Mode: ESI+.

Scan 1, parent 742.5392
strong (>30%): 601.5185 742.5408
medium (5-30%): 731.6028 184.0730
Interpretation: Composition C41H77NO8P+; not identified further. Class: Glycerophospholipids. It comes off at 396 s.
Peaks: 184.0730 C5H15NO4P+; 601.5185 C39H69O4+ (C2H8NO4P lost); 742.5408 precursor

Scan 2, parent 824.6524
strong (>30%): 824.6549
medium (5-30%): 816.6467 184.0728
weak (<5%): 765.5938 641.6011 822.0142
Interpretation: [M+H]+ of PC O-40:4, C48H90NO7P (rule-based lipid annotation). It comes off at 483 s.
Peaks: 184.0728 C5H15NO4P+; 824.6549 precursor

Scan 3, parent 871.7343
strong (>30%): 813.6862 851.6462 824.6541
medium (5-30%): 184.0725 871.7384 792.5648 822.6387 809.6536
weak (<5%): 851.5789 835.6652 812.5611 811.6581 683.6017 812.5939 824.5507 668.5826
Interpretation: No confident match or formula. It comes off at 472 s.

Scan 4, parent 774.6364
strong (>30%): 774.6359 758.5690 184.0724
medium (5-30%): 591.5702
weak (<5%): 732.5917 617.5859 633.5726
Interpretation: Lipid: PC O-36:1 (C44H88NO7P, [M+H]+). It comes off at 471 s.
Peaks: 184.0724 C5H15NO4P+; 591.5702 C39H75O3+ (C5H14NO4P lost); 617.5859 C41H77O3+ (C3H12NO4P lost); 732.5917 C41H83NO7P+ (C3H6 lost); 774.6359 precursor

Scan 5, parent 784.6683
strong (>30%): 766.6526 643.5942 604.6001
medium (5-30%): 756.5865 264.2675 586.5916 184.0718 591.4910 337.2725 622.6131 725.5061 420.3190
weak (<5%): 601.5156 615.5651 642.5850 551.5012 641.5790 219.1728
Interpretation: Likely formula C46H89NO8 ([M+H]+, ion C46H90NO8+). It comes off at 478 s.
Peaks: 184.0718 C9H12O4+•; 264.2675 C18H34N+; 337.2725 C21H37O3+; 586.5916 C40H76NO+ (C6H14O7 lost); 604.6001 C40H78NO2+ (C6H12O6 lost); 622.6131 C40H80NO3+ (C6H10O5 lost); 766.6526 C46H88NO7+ (H2O lost)

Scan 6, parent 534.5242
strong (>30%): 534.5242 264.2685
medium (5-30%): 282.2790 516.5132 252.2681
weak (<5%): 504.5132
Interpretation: Composition C35H68NO2+; not identified further. It comes off at 430 s.
Peaks: 252.2681 C17H34N+; 264.2685 C18H34N+; 282.2790 C18H36NO+; 516.5132 C35H66NO+ (H2O lost); 534.5242 precursor

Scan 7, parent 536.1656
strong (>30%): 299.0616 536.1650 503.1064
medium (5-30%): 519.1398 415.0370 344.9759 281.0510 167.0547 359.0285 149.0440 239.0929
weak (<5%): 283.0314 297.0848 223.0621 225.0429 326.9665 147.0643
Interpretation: No confident match or formula. It comes off at 417 s.

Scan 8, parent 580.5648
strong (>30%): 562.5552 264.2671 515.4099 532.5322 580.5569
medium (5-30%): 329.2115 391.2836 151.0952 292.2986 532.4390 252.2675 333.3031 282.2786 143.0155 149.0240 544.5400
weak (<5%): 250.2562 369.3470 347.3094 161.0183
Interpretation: ceramide; Cer 18:1;O2/19:0; C37H73NO3; [M+H]+. It comes off at 466 s.
Peaks: 252.2675 C17H34N+; 264.2671 C18H34N+; 282.2786 C18H36NO+; 292.2986 C20H38N+; 562.5552 C37H72NO2+ (H2O lost)

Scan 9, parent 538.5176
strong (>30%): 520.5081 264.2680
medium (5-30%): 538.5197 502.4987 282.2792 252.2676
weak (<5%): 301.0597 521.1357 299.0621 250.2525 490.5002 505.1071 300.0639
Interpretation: ceramide; Cer 18:1;O2/16:0; C34H67NO3; [M+H]+. It comes off at 413 s.
Peaks: 252.2676 C17H34N+; 264.2680 C18H34N+; 282.2792 C18H36NO+; 502.4987 C34H64NO+ (2 H2O lost); 520.5081 C34H66NO2+ (H2O lost); 538.5197 precursor

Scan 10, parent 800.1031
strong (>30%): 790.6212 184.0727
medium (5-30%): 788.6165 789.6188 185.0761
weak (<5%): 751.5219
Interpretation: Unassigned. It comes off at 449 s.

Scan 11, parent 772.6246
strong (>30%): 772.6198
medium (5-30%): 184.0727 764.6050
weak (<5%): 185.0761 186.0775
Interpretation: Lipid PC O-36:2 (C44H86NO7P, [M+H]+); chains and positions are not fixed. It comes off at 441 s.
Peaks: 184.0727 C5H15NO4P+; 772.6198 precursor

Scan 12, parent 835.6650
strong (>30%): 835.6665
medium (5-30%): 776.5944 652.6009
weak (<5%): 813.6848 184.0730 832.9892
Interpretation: Lipid SM 42:2;O2 (C47H93N2O6P, [M+Na]+); chains and positions are not fixed. It comes off at 467 s.
Peaks: 776.5944 C44H84NNaO6P+ (C3H9N lost); 835.6665 precursor

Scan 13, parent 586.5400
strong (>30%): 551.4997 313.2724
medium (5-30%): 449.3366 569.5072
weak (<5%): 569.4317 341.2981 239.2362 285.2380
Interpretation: Level 3: DG 16:0_16:0 | C35H68O5 | [M+NH4]+. It comes off at 478 s.
Peaks: 313.2724 C19H37O3+; 551.4997 C35H67O4+ (H2O + NH3 lost)

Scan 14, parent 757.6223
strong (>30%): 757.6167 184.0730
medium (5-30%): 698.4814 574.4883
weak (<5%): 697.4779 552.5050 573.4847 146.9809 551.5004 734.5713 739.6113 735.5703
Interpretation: Lipid SM 38:2;O2 (C43H85N2O6P, [M+H]+); chains and positions are not fixed. It comes off at 403 s.
Peaks: 184.0730 C5H15NO4P+; 757.6167 precursor

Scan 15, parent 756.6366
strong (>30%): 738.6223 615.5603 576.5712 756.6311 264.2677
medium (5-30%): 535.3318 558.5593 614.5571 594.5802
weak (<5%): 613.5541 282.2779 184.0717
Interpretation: Fragments are those of a hexosylceramide. Mass fits HexCer 18:1;O2/20:0, C44H85NO8, as [M+H]+. It comes off at 445 s.
Peaks: 264.2677 C18H34N+; 558.5593 C38H72NO+ (C6H14O7 lost); 576.5712 C38H74NO2+ (C6H12O6 lost); 594.5802 C38H76NO3+ (C6H10O5 lost); 613.5541 C41H73O3+ (C3H13NO5 lost); 738.6223 C44H84NO7+ (H2O lost); 756.6311 precursor

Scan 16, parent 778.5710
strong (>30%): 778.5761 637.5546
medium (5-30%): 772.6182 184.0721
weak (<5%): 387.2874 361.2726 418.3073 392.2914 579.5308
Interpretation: Composition C45H81NO7P+; not identified further. It comes off at 441 s.
Peaks: 184.0721 C5H15NO4P+; 361.2726 C23H37O3+; 387.2874 C25H39O3+; 637.5546 C43H73O3+ (C2H8NO4P lost); 778.5761 precursor

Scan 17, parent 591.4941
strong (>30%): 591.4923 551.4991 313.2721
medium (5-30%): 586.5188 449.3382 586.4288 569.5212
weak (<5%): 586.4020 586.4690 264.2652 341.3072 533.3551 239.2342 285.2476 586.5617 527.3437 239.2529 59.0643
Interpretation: Best ion formula, uncertain: C35H68NaO5+. It comes off at 478 s.
Peaks: 313.2721 C19H37O3+; 591.4923 precursor

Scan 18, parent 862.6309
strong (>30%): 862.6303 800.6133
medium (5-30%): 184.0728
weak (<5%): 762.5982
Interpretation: PC 42:6, C50H88NO8P, [M+H]+; phosphatidylcholine by its class-specific fragments. It comes off at 439 s.
Peaks: 184.0728 C5H15NO4P+; 862.6303 precursor

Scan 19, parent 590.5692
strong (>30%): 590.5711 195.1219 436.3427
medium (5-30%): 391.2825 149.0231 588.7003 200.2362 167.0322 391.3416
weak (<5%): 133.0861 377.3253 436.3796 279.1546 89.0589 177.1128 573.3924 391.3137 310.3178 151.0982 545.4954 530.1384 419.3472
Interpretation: No confident match or formula. It comes off at 468 s.

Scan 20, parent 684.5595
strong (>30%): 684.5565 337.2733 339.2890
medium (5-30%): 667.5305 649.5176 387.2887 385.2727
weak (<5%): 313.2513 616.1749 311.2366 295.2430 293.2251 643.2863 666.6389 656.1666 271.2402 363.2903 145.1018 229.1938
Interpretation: Lipid: DG 40:7 (C43H70O5, [M+NH4]+). Only the total of carbons and double bonds is known. It comes off at 455 s.
Peaks: 293.2251 C22H29+; 295.2430 C22H31+; 311.2366 C22H31O+; 313.2513 C22H33O+; 337.2733 C21H37O3+; 339.2890 C21H39O3+; 385.2727 C25H37O3+; 387.2887 C25H39O3+; 649.5176 C43H69O4+ (H2O + NH3 lost); 667.5305 C43H71O5+ (NH3 lost); 684.5565 precursor

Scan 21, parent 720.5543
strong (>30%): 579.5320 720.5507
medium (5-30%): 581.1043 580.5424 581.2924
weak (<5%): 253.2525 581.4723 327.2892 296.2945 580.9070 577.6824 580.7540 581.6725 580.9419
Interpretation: Lipid: PE 34:0 (C39H78NO8P, [M+H]+). It comes off at 438 s.
Peaks: 253.2525 C17H33O+; 327.2892 C20H39O3+; 579.5320 C37H71O4+ (C2H8NO4P lost); 720.5507 precursor

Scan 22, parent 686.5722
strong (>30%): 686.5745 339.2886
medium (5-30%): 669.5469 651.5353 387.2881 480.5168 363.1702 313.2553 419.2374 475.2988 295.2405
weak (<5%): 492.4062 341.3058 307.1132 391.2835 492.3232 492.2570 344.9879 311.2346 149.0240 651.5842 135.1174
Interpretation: diacylglycerol; DG 18:1_22:5; C43H72O5; [M+NH4]+. It comes off at 477 s.
Peaks: 295.2405 C22H31+; 339.2886 C21H39O3+; 341.3058 C21H41O3+; 387.2881 C25H39O3+; 391.2835 C24H39O4+; 480.5168 C32H66NO+; 492.4062 C30H54NO4+ (C13H22O lost); 651.5353 C43H71O4+ (H2O + NH3 lost); 669.5469 C43H73O5+ (NH3 lost); 686.5745 precursor

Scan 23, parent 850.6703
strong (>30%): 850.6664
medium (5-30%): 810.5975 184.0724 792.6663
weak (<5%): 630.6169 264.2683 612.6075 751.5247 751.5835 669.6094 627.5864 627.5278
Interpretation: [M+H]+ of PC O-42:5, C50H92NO7P (rule-based lipid annotation). It comes off at 480 s.
Peaks: 184.0724 C5H15NO4P+; 264.2683 C18H34N+; 612.6075 C42H78NO+; 630.6169 C42H80NO2+; 850.6664 precursor

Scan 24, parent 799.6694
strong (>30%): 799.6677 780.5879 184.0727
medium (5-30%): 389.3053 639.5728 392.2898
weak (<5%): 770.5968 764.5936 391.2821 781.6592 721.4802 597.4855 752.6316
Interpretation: sphingomyelin; SM 41:2;O2; C46H91N2O6P; [M+H]+. It comes off at 464 s.
Peaks: 184.0727 C5H15NO4P+; 392.2898 C20H43NO4P+; 639.5728 C43H75O3+ (C3H17N2O3P lost); 799.6677 precursor

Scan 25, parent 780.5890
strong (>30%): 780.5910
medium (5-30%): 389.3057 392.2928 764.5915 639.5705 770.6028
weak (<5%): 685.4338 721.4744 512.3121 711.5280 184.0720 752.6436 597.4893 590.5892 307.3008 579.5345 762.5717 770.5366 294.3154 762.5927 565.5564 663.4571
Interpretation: Composition C45H83NO7P+; not identified further. Class: Glycerophospholipids. It comes off at 464 s.
Peaks: 184.0720 C5H15NO4P+; 307.3008 C21H39O+; 389.3057 C25H41O3+; 512.3121 C27H47NO6P+; 590.5892 C39H76NO2+ (C6H7O5P lost); 639.5705 C43H75O3+ (C2H8NO4P lost); 711.5280 C41H76O7P+ (C4H7N lost); 780.5910 precursor

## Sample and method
Organism or sample type: Mus musculus
Time: 10 months
Material: plasma
Treatment: maternal Mediterranean diet plus BPA
Title: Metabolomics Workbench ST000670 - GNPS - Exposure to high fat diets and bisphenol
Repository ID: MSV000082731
